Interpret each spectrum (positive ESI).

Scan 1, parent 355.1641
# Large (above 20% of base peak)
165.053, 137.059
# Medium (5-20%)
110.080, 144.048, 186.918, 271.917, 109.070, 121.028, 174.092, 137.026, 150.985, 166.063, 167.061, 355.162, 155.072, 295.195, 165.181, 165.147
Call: C20H23N2O4+; most likely C20H22N2O4 as [M+H]+. No structure assigned. (p = 0.91). RT 199 s.
Structure candidates for C20H22N2O4 [M+H]+, most likely first: COc1ccc(C(=O)N2CC3CC(C2)c2cccc(=O)n2C3)cc1OC: 0.38; something else: 0.62
Assigned peaks: 121.028 = C7H5O2+; 137.059 = C8H9O2+; 155.072 = C8H11O3+; 165.053 = C9H9O3+; 167.061 = C11H7N2+; 174.092 = C11H12NO+; 355.162 = C20H23N2O4+ (precursor)

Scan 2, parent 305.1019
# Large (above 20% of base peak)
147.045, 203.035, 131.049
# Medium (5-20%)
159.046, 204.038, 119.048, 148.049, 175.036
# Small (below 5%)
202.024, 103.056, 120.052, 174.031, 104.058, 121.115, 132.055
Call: [M+H]+, C16H16O6, CC(C)(O)C(O)COc1c2ccoc2cc2oc(=O)ccc12, Oxypeucedanin [level 2]. Belongs to Phenylpropanoids and polyketides / Coumarins and derivatives. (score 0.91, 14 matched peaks). RT 246 s.
Assigned peaks: 103.056 = C8H7+; 119.048 = C8H7O+; 131.049 = C9H7O+; 147.045 = C9H7O2+; 159.046 = C10H7O2+; 203.035 = C11H7O4+ (*Oc1c2ccoc2cc2oc(=O)ccc12)

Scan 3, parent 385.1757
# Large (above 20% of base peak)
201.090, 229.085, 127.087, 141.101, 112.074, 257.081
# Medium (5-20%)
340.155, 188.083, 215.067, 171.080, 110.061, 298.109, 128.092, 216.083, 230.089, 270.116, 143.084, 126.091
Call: C21H24N2O5, [M+H]+: Cc1c(OCC(=O)N2CCC(C(N)=O)CC2)ccc2c3c(c(=O)oc12)CCC3 or an isomer (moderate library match). Compound class: Coumarins and derivatives. RT 247 s.
Assigned peaks: 110.061 = C6H8NO+; 112.074 = C6H10NO+; 126.091 = C7H12NO+; 127.087 = C6H11N2O+; 141.101 = C7H13N2O+; 143.084 = C11H11+; 171.080 = C12H11O+; 201.090 = C13H13O2+; 215.067 = C8H11N2O5+; 229.085 = C14H13O3+; 257.081 = C15H13O4+; 298.109 = C17H16NO4+; 340.155 = C20H22NO4+

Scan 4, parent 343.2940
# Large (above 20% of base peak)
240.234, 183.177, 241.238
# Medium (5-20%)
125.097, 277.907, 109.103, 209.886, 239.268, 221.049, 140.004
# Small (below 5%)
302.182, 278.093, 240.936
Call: Ion formula C19H39N2O3+; adduct and structure open. Class: Carboxylic acids and derivatives. (p = 1.00). RT 291 s.
Assigned peaks: 125.097 = C8H13O+; 183.177 = C12H23O+; 240.234 = C15H30NO+

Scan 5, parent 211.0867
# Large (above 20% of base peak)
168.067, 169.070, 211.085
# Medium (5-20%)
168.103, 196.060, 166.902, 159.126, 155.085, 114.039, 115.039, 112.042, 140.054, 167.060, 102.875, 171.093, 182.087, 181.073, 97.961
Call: C13H11N2O+; most likely C13H10N2O as [M+H]+. No structure assigned. (p = 0.92). RT 306 s.
Structure candidates, most likely first: 2-Methoxyphenazine, COc1ccc2nc3ccccc3nc2c1 as [M+H]+: 0.06; 1-Methoxyphenazine, COc1cccc2nc3ccccc3nc12 as [M+H]+: 0.06; C[n+]1c2ccccc2nc2cc(O)ccc21 as [M]+: 0.06; something else: 0.82
Assigned peaks: 155.085 = C12H11+; 167.060 = C11H7N2+; 211.085 = C13H11N2O+ (precursor)

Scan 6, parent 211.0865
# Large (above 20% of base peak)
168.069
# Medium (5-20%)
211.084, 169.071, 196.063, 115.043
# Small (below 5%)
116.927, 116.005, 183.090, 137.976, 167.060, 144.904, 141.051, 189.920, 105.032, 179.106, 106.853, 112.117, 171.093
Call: C13H11N2O+; most likely C13H10N2O as [M+H]+. No structure assigned. (p = 0.96). RT 307 s.
Assigned peaks: 167.060 = C11H7N2+; 183.090 = C12H11N2+

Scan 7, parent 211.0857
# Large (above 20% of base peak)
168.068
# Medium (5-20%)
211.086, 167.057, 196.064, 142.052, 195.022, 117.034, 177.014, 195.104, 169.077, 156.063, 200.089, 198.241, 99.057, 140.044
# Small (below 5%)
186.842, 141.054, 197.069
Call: C13H11N2O+; most likely C13H10N2O as [M+H]+. No structure assigned. (p = 0.98). RT 323 s.
Structure candidates for C13H10N2O [M+H]+, most likely first: 2-Methoxyphenazine, COc1ccc2nc3ccccc3nc2c1: 0.18; methoxy-PEPy, COc1cncc(C#Cc2ccccn2)c1: 0.05; something else: 0.77
Assigned peaks: 117.034 = C8H5O+; 169.077 = C11H9N2+; 211.086 = C13H11N2O+ (precursor)

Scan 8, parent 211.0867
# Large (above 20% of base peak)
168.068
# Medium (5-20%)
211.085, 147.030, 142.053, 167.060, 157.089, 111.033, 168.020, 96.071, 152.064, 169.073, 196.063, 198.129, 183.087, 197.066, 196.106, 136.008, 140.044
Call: C13H11N2O+; most likely C13H10N2O as [M+H]+. No structure assigned. (p = 0.97). RT 360 s.
Structure candidates for C13H10N2O [M+H]+, most likely first: 2-Methoxyphenazine, COc1ccc2nc3ccccc3nc2c1: 0.12; 1-Methoxyphenazine, COc1cccc2nc3ccccc3nc12: 0.10; Pyocyanin, C[n+]1c2ccccc2nc2c([O-])cccc21: 0.07; something else: 0.71
Assigned peaks: 167.060 = C11H7N2+; 211.085 = C13H11N2O+ (precursor)

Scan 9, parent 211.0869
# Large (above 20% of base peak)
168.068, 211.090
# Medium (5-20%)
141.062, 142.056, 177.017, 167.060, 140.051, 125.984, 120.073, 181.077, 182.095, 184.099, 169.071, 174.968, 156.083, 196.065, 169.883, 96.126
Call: C13H11N2O+; most likely C13H10N2O as [M+H]+. No structure assigned. (p = 0.94). RT 362 s.
Structure candidates for C13H10N2O [M+H]+, most likely first: 2-Methoxyphenazine, COc1ccc2nc3ccccc3nc2c1: 0.18; 1-Methoxyphenazine, COc1cccc2nc3ccccc3nc12: 0.09; methoxy-PEPy, COc1cncc(C#Cc2ccccn2)c1: 0.09; something else: 0.64
Assigned peaks: 140.051 = C10H6N+; 156.083 = C11H10N+; 167.060 = C11H7N2+; 181.077 = C12H9N2+

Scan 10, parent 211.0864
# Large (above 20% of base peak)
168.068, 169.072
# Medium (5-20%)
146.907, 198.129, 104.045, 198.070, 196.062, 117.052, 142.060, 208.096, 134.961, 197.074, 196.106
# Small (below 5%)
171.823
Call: C13H11N2O+; most likely C13H10N2O as [M+H]+. No structure assigned. (p = 0.95). RT 366 s.
Structure candidates for C13H10N2O [M+H]+, most likely first: Pyocyanin, C[n+]1c2ccccc2nc2c([O-])cccc21: 0.22; 2-Methoxyphenazine, COc1ccc2nc3ccccc3nc2c1: 0.11; something else: 0.67

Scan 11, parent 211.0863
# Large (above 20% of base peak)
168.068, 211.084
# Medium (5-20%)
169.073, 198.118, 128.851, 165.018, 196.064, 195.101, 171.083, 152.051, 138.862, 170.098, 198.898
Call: C13H11N2O+; most likely C13H10N2O as [M+H]+. No structure assigned. (p = 0.96). RT 382 s.
Structure candidates for C13H10N2O [M+H]+, most likely first: Pyocyanin, C[n+]1c2ccccc2nc2c([O-])cccc21: 0.16; 2-Methoxyphenazine, COc1ccc2nc3ccccc3nc2c1: 0.07; something else: 0.77
Assigned peaks: 152.051 = C11H6N+

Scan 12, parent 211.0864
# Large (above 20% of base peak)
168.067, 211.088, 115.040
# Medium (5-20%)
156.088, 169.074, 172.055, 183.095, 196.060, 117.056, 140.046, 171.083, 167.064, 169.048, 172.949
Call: C13H11N2O+; most likely C13H10N2O as [M+H]+. No structure assigned. (p = 0.97). RT 385 s.
Structure candidates, most likely first: 2-Methoxyphenazine, COc1ccc2nc3ccccc3nc2c1 as [M+H]+: 0.18; Pyocyanin, C[n+]1c2ccccc2nc2c([O-])cccc21 as [M+H]+: 0.11; C[n+]1c2ccccc2nc2cc(O)ccc21 as [M]+: 0.07; methoxy-PEPy, COc1cncc(C#Cc2ccccn2)c1 as [M+H]+: 0.04; something else: 0.60
Assigned peaks: 171.083 = C12H11O+; 211.088 = C13H11N2O+ (precursor)

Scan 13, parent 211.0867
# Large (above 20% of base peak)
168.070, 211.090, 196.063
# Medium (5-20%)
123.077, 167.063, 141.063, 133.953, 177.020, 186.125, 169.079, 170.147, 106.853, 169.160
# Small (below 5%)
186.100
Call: C13H11N2O+; most likely C13H10N2O as [M+H]+. No structure assigned. (p = 0.93). RT 386 s.

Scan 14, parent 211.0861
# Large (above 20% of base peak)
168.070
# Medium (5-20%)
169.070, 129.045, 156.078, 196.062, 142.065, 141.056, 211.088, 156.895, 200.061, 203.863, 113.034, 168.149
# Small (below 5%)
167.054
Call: C13H11N2O+; most likely C13H10N2O as [M+H]+. No structure assigned. (p = 0.98). RT 408 s.
Structure candidates for C13H10N2O [M+H]+, most likely first: 2-Methoxyphenazine, COc1ccc2nc3ccccc3nc2c1: 0.12; Pyocyanin, C[n+]1c2ccccc2nc2c([O-])cccc21: 0.08; something else: 0.80
Assigned peaks: 129.045 = C8H5N2+; 142.065 = C10H8N+; 211.088 = C13H11N2O+ (precursor)

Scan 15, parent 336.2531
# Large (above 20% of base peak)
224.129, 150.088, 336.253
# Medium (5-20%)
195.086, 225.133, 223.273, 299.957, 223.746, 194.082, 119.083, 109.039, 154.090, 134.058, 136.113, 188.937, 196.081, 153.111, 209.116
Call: Ion formula C20H34NO3+; adduct and structure open. (p = 0.98). RT 426 s.
Assigned peaks: 136.113 = C9H14N+; 194.082 = C10H12NO3+; 209.116 = C12H17O3+; 224.129 = C12H18NO3+; 336.253 = C20H34NO3+ (precursor)

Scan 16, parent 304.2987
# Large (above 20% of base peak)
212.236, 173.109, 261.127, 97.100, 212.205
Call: Ion formula C21H38N+; adduct and structure open. Class: Benzene and substituted derivatives. (p = 0.95). RT 471 s.
Assigned peaks: 97.100 = C7H13+; 212.236 = C14H30N+

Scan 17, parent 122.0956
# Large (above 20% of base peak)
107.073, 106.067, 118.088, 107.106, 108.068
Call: C8H12N+; most likely C8H11N as [M+H]+. No structure assigned. (p = 0.96). RT 475 s.
Structure candidates for C8H11N [M+H]+, most likely first: N,N-Dimethylaniline, CN(C)c1ccccc1: 0.49; 3,4-Dimethylaniline, Cc1ccc(N)cc1C: 0.07; 3,5-Xylidine, Cc1cc(C)cc(N)c1: 0.06; 2,4,6-Trimethylpyridine, Cc1cc(C)nc(C)c1: 0.05; something else: 0.33
Assigned peaks: 106.067 = C7H8N+

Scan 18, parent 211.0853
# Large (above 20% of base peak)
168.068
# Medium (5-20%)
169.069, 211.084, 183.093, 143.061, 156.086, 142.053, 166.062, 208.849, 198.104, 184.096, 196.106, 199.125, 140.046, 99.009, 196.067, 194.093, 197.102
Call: C13H11N2O+; most likely C13H10N2O as [M+H]+. No structure assigned. (p = 0.93). RT 500 s.
Structure candidates for C13H10N2O [M+H]+, most likely first: 2-Methoxyphenazine, COc1ccc2nc3ccccc3nc2c1: 0.10; Pyocyanin, C[n+]1c2ccccc2nc2c([O-])cccc21: 0.07; something else: 0.83
Assigned peaks: 143.061 = C9H7N2+; 183.093 = C12H11N2+

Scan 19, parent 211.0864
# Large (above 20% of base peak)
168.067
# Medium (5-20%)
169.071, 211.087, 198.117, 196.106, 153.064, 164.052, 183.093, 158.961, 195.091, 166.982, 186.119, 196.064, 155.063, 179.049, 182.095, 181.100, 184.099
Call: C13H11N2O+; most likely C13H10N2O as [M+H]+. No structure assigned. (p = 0.92). RT 504 s.
Structure candidates, most likely first: Pyocyanin, C[n+]1c2ccccc2nc2c([O-])cccc21 as [M+H]+: 0.22; 2-Methoxyphenazine, COc1ccc2nc3ccccc3nc2c1 as [M+H]+: 0.10; C[n+]1c2ccccc2nc2cc(O)ccc21 as [M]+: 0.08; something else: 0.60
Assigned peaks: 183.093 = C12H11N2+; 211.087 = C13H11N2O+ (precursor)

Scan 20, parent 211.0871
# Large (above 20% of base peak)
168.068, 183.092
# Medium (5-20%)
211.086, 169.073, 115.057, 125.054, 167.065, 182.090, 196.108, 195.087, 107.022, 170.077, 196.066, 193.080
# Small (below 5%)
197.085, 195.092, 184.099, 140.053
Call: C13H11N2O+; most likely C13H10N2O as [M+H]+. No structure assigned. (p = 0.94). RT 505 s.
Structure candidates, most likely first: Pyocyanin, C[n+]1c2ccccc2nc2c([O-])cccc21 as [M+H]+: 0.25; C[n+]1c2ccccc2nc2cc(O)ccc21 as [M]+: 0.06; 2-Methoxyphenazine, COc1ccc2nc3ccccc3nc2c1 as [M+H]+: 0.04; something else: 0.65
Assigned peaks: 183.092 = C12H11N2+; 211.086 = C13H11N2O+ (precursor)

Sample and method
Acquired on: maXis
Material: natural product library compound MLS000697723
Method: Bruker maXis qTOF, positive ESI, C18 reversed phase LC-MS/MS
Run type: standard
Study: NIH Natural Products Library
